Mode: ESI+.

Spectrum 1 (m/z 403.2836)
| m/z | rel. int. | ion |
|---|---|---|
| 107.0861 | 15 | C8H11+ |
| 131.0852 | 15 | C10H11+ |
| 133.1012 | 16 | C10H13+ |
| 145.1002 | 43 | C11H13+ |
| 147.1167 | 100 | C11H15+ |
| 157.1008 | 16 | C12H13+ |
| 159.1167 | 22 | C12H15+ |
| 161.1313 | 18 | C12H17+ |
| 185.1317 | 18 | C14H17+ |
| 197.1319 | 15 | C15H17+ |
| 199.1467 | 27 | C15H19+ |
| 213.1623 | 38 | C16H21+ |
| 215.1807 | 19 | C16H23+ |
| 229.1579 | 15 | C16H21O+ |
| 307.2404 | 27 | C23H31+ (C2H8O4 lost) |
| 309.2569 | 29 |  |
| 325.2513 | 96 | C23H33O+ (C2H6O3 lost) |
| 326.2540 | 20 |  |
| 335.2351 | 32 | C24H31O+ (CH8O3 lost) |
| 353.2467 | 22 | C24H33O2+ (CH6O2 lost) |
| 355.2604 | 19 |  |
| 371.2550 | 24 | C24H35O3+ (CH4O lost) |
Best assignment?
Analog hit: 3-alpha-7-beta-12-keto | CC(CCC(=O)O)C1CCC2C3C(O)CC4CC(O)CCC4(C)C3CC(=O)C12C | [M+H-H2O]+ | delta +14.0157 | +CH2. Ion formula C25H39O4+. The formula is firmer than the structure. Elutes at 6.8 min.

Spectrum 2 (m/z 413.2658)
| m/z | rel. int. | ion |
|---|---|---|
| 105.0702 | 2 | C8H9+ |
| 107.0852 | 3 | C8H11+ |
| 119.0850 | 2 | C9H11+ |
| 121.1004 | 2 | C9H13+ |
| 133.1006 | 2 | C10H13+ |
| 135.1162 | 2 | C10H15+ |
| 145.1007 | 2 | C11H13+ |
| 147.1168 | 2 | C11H15+ |
| 149.1318 | 1 | C11H17+ |
| 159.1155 | 2 |  |
| 161.1323 | 2 | C12H17+ |
| 187.1479 | 2 | C14H19+ |
| 207.1359 | 2 | C11H20NaO2+ |
| 213.1618 | 2 |  |
| 215.1801 | 2 | C16H23+ |
| 247.1674 | 2 |  |
| 337.2496 | 3 | C22H34NaO+ (C2H4O3 lost) |
| 355.2614 | 2 |  |
| 357.2766 | 7 |  |
| 358.2796 | 2 |  |
| 411.2189 | 4 |  |
| 413.2654 | 100 | C24H38NaO4+ precursor |
Identity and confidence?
The ion is C24H38NaO4+. Class: Steroids and steroid derivatives. Estimated probability 1.00. Elutes at 6.1 min.

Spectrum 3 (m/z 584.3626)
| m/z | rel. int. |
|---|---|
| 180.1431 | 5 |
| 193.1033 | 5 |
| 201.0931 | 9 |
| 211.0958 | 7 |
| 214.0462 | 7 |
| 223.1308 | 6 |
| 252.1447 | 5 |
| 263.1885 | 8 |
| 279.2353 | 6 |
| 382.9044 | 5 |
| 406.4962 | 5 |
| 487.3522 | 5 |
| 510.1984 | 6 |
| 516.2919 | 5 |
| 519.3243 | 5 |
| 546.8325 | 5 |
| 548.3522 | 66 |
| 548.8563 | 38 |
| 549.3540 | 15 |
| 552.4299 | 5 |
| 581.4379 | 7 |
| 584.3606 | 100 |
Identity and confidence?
Unknown. Elutes at 6.9 min.

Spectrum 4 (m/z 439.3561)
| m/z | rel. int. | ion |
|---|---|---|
| 105.0700 | 16 | C8H9+ |
| 107.0830 | 39 |  |
| 109.1001 | 21 | C8H13+ |
| 119.0864 | 28 | C9H11+ |
| 121.1004 | 29 | C9H13+ |
| 133.1018 | 27 | C10H13+ |
| 135.1195 | 18 |  |
| 147.1155 | 44 | C11H15+ |
| 148.1200 | 18 |  |
| 149.1313 | 19 | C11H17+ |
| 161.1315 | 31 | C12H17+ |
| 175.1477 | 77 | C13H19+ |
| 187.1462 | 24 |  |
| 189.1615 | 51 |  |
| 193.1221 | 40 | C12H17O2+ |
| 203.1779 | 100 | C15H23+ |
| 204.1853 | 27 |  |
| 205.1907 | 19 |  |
| 215.1800 | 24 | C16H23+ |
| 217.1938 | 39 | C16H25+ |
| 235.1668 | 17 |  |
| 439.3582 | 35 | C30H47O2+ precursor |
Best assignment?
The ion is C30H47O2+. Estimated probability 0.99. Elutes at 8.2 min.

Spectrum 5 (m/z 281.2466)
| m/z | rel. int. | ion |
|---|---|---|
| 81.0725 | 23 |  |
| 91.0557 | 29 |  |
| 95.0856 | 100 | C7H11+ |
| 97.1006 | 50 | C7H13+ |
| 105.0687 | 95 | C8H9+ |
| 107.0843 | 67 | C8H11+ |
| 109.1009 | 52 | C8H13+ |
| 111.1178 | 24 | C8H15+ |
| 119.0865 | 54 | C9H11+ |
| 121.1020 | 51 | C9H13+ |
| 124.1198 | 31 |  |
| 133.1008 | 71 | C10H13+ |
| 135.1181 | 27 |  |
| 137.0930 | 41 |  |
| 147.1158 | 37 | C11H15+ |
| 149.0253 | 32 |  |
| 149.1349 | 47 |  |
| 151.1517 | 24 |  |
| 161.1284 | 25 |  |
| 163.1494 | 69 | C12H19+ |
| 219.2043 | 24 |  |
| 245.2260 | 30 | C18H29+ (2 H2O lost) |
Best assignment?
The ion is C18H33O2+. Estimated probability 1.00. Elutes at 8.1 min.

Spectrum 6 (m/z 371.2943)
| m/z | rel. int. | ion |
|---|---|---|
| 95.0866 | 51 | C7H11+ |
| 105.0704 | 73 | C8H9+ |
| 107.0858 | 98 | C8H11+ |
| 109.1017 | 52 | C8H13+ |
| 119.0855 | 87 | C9H11+ |
| 121.1008 | 83 | C9H13+ |
| 133.1012 | 99 | C10H13+ |
| 135.1160 | 67 | C10H15+ |
| 145.1006 | 60 | C11H13+ |
| 147.1160 | 81 | C11H15+ |
| 149.1312 | 76 | C11H17+ |
| 159.1154 | 69 |  |
| 161.1321 | 77 | C12H17+ |
| 175.1473 | 60 | C13H19+ |
| 187.1479 | 71 | C14H19+ |
| 201.1620 | 69 | C15H21+ |
| 215.1794 | 76 | C16H23+ |
| 225.1637 | 44 | C17H21+ |
| 243.2088 | 53 | C18H27+ |
| 261.1832 | 76 | C17H25O2+ |
| 321.2568 | 52 | C24H33+ (CH6O2 lost) |
| 371.2929 | 100 | C25H39O2+ precursor |
What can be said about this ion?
The ion is C25H39O2+. Class: Steroids and steroid derivatives. Estimated probability 1.00. Elutes at 7.0 min.

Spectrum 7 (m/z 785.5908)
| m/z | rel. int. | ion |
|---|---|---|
| 195.1371 | 5 | C12H19O2+ |
| 215.1782 | 6 | C16H23+ |
| 337.2516 | 6 | C24H33O+ |
| 339.2657 | 12 | C24H35O+ |
| 355.2606 | 15 | C24H35O2+ |
| 356.2654 | 5 |  |
| 357.2778 | 100 | C24H37O2+ |
| 358.2807 | 26 |  |
| 359.2830 | 4 |  |
| 373.2725 | 8 | C24H37O3+ |
What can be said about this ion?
The ion is C48H81O8+. Class: Steroids and steroid derivatives. Estimated probability 1.00. Elutes at 6.1 min.
Ranked candidates for C24H40O4 [2M+H]+: 0.30 Deoxycholic acid, CC(CCC(=O)O)C1CCC2C3CCC4CC(O)CCC4(C)C3CC(O)C12C; 0.13 ChenoDeoxyCholic acid, CC(CCC(=O)O)C1CCC2C3C(O)CC4CC(O)CCC4(C)C3CCC12C; 0.05 Hyodeoxycholic acid, CC(CCC(=O)O)C1CCC2C3CC(O)C4CC(O)CCC4(C)C3CCC12C; 0.04 CC(CCC(=O)O)C1CCC2C3CCC4CC(O)CCC4(C)C3C(O)CC12C; 0.03 1beta,3alpha-Dihydroxy-5beta-cholan-24-oic Acid, CC(CCC(=O)O)C1CCC2C3CCC4CC(O)CC(O)C4(C)C3CCC12C; 0.45 something else

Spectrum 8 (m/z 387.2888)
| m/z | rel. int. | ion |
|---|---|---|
| 107.0853 | 33 | C8H11+ |
| 133.1011 | 41 | C10H13+ |
| 135.1161 | 87 | C10H15+ |
| 147.1151 | 57 |  |
| 157.1008 | 58 | C12H13+ |
| 159.1157 | 79 | C12H15+ |
| 161.1316 | 60 | C12H17+ |
| 165.0920 | 93 | C10H13O2+ |
| 173.1314 | 39 | C13H17+ |
| 185.1335 | 44 | C14H17+ |
| 187.1483 | 40 | C14H19+ |
| 199.1461 | 49 |  |
| 201.1635 | 32 | C15H21+ |
| 213.1653 | 70 | C16H21+ |
| 225.1643 | 40 | C17H21+ |
| 227.1777 | 42 | C17H23+ |
| 229.1561 | 43 |  |
| 241.1925 | 34 |  |
| 319.2397 | 34 | C24H31+ (CH8O3 lost) |
| 337.2520 | 100 | C24H33O+ (CH6O2 lost) |
| 355.2617 | 66 | C24H35O2+ (CH4O lost) |
| 369.2769 | 73 | C25H37O2+ (H2O lost) |
What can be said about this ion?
The ion is C25H39O3+. Class: Steroids and steroid derivatives. Estimated probability 1.00. Elutes at 7.1 min.

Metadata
Source: Mus musculus
Instrument: maXis
Study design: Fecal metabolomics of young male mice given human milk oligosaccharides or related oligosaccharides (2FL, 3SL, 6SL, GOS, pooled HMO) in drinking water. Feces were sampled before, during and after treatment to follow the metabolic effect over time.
This injection: method: C18 reverse phase, positive ESI LC-MS/MS; time: day of treatment: d7; treatment stage: Treatment; treatment: 3SL in drinking water; material: feces
Repository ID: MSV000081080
